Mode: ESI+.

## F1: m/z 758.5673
104.107 11 C5H14NO+
158.070 12
184.074 100
185.079 13
264.109 10
284.162 10 C11H27NO5P+
292.295 9
480.263 8
546.230 10
697.013 10
-> [M+H]+ of PC 34:2, C42H80NO8P (rule-based lipid annotation). Only the total of carbons and double bonds is known. RT 406 s.

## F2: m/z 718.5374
135.118 8 C10H15+
184.075 28
239.238 9 C16H31O+
247.244 7
265.253 9 C18H33O+
575.503 26 C37H67O4+
576.507 9
577.519 100 C37H69O4+
578.522 42
579.526 18
-> Composition C39H77NO8P+; not identified further. Likely class: Glycerophospholipids. RT 487 s.

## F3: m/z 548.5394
175.035 26
240.270 28 C16H34N+
254.270 28
256.314 25
264.269 100 C18H34N+
281.298 26
282.287 25
326.309 26
482.379 28
508.445 25
-> Head-group and chain ions give ceramide: Cer 18:1;O2/18:0, C36H71NO3, [M+H-H2O]+. Double-bond positions are not determined. RT 663 s.

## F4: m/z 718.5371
109.101 9 C8H13+
184.072 22 C5H15NO4P+
264.268 12 C18H34N+
308.299 10
575.502 15 C37H67O4+
576.508 13 C33H71NO4P+
577.520 100 C37H69O4+
578.524 19
579.532 18 C37H71O4+
647.517 9
-> Composition C39H77NO8P+; not identified further. Likely class: Glycerophospholipids. RT 655 s.

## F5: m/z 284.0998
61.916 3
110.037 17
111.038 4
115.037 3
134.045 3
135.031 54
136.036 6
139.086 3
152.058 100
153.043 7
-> Ion C10H14N5O5+, likely [M+H]+ of C10H13N5O5; structure open. Likely class: Purine nucleosides. RT 36 s.
Chance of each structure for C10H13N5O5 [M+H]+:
Guanosine, Nc1nc2c(ncn2C2OC(CO)C(O)C2O)c(=O)[nH]1: 0.42
none of these: 0.58

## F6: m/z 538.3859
98.985 23 H4O4P+
256.260 20
284.295 22 C18H38NO+
356.120 19
366.375 20 C24H48NO+
367.376 13
397.369 100 C25H49O3+
398.373 21
399.375 12
536.574 24
-> LPE 22:0, C27H56NO7P, [M+H]+; lysophosphatidylethanolamine by its class-specific fragments. Branching and the place of the chain on the backbone are not determined. RT 533 s.

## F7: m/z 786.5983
126.056 7 C6H8NO2+
141.145 7
184.074 100
185.079 17
186.078 7
206.919 7
526.287 11
650.510 6
666.460 6
786.601 6 precursor
-> Lipid: PC 36:2 (C44H84NO8P, [M+H]+). Sum composition; the individual chains are not resolved. RT 440 s.

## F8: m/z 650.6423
87.043 14 C4H7O2+
264.269 100 C18H34N+
265.273 36
266.278 13
282.281 34 C18H36NO+
283.308 21
292.302 13 C20H38N+
590.518 14
630.608 13
648.421 15
-> Level 3: Cer 18:1;O2/24:0 | C42H83NO3 | [M+H]+. Double-bond positions are not determined. RT 769 s.

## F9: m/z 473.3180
249.070 23
250.072 8
305.131 71 C17H22O3P+
306.132 16
361.193 100 C21H30O3P+
362.197 32
417.255 12 C25H38O3P+ (loss of C4H8)
418.260 10
471.333 10
473.317 12 precursor
-> Ion C29H46O3P+, likely [M+H]+ of C29H45O3P; structure open. Likely class: Benzene and substituted derivatives. RT 588 s.
Chance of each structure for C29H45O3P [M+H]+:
CC(C)(C)c1ccc(OP(C)(=O)Oc2ccc(C(C)(C)C)cc2C(C)(C)C)c(C(C)(C)C)c1: 0.25
bis(2,4-ditert-butylphenyl) methyl phosphite, COP(Oc1ccc(C(C)(C)C)cc1C(C)(C)C)Oc1ccc(C(C)(C)C)cc1C(C)(C)C: 0.14
Cc1cc(C(C)(C)C)c(OP(O)Oc2ccc(C(C)(C)C)cc2C(C)(C)C)c(C(C)(C)C)c1: 0.11
none of these: 0.50

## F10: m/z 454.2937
83.089 7
107.968 7
155.011 11 C3H8O5P+
173.032 7
241.121 7
282.277 12 C18H36NO+
283.283 7
313.275 100 C19H37O3+
313.334 10
314.277 20
-> Fragments are those of a lysophosphatidylethanolamine. Mass fits LPE 16:0, C21H44NO7P, as [M+H]+. RT 402 s.

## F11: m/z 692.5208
83.088 15
146.995 18
184.074 51 C5H15NO4P+
239.238 29 C16H31O+
271.322 15
282.288 19
313.277 14
551.503 100 C35H67O4+
552.502 40 C34H66NO4+
637.307 17
-> Composition C37H75NO8P+; not identified further. Likely class: Glycerophospholipids. RT 520 s.

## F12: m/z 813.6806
74.025 9 C2H4NO2+
95.088 8
174.987 8
184.075 100
185.078 8
317.244 9
510.225 8
537.217 8
558.029 10
675.628 11
-> Level 3: SM 42:2;O2 | C47H93N2O6P | [M+H]+. Only the total of carbons and double bonds is known. RT 803 s.

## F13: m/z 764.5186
164.009 20
184.074 100
185.079 14
186.077 12
625.517 13 C41H69O4+
626.530 10
627.532 14 C41H71O4+
760.579 9
761.488 11
762.499 13
-> Ion formula probably C43H75NO8P+. Likely class: Glycerophospholipids. RT 793 s.

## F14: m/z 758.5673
86.096 7 C5H12N+
183.848 6
184.075 100
185.077 12
243.286 6
283.265 6 C18H35O2+
645.536 8 C41H74O3P+
754.507 6
756.500 8
756.549 6
-> phosphatidylcholine; PC 34:2; C42H80NO8P; [M+H]+. Only the total of carbons and double bonds is known. RT 737 s.

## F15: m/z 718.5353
97.101 16 C7H13+
137.145 16
239.233 17
265.258 16
575.504 31 C37H67O4+
575.629 23
576.502 29 C36H66NO4+
577.517 100 C37H69O4+
578.525 47 C33H73NO4P+
579.514 27
-> PE 34:1, C39H76NO8P, [M+H]+; phosphatidylethanolamine by its class-specific fragments. RT 678 s.

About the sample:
Source given for the study: Homo sapiens
MS platform: maXis
Preparation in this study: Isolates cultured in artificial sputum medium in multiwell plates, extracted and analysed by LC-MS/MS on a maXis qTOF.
Medium: artificial sputum medium
Material: culture
Dataset: CF Strains ASM Media
Repository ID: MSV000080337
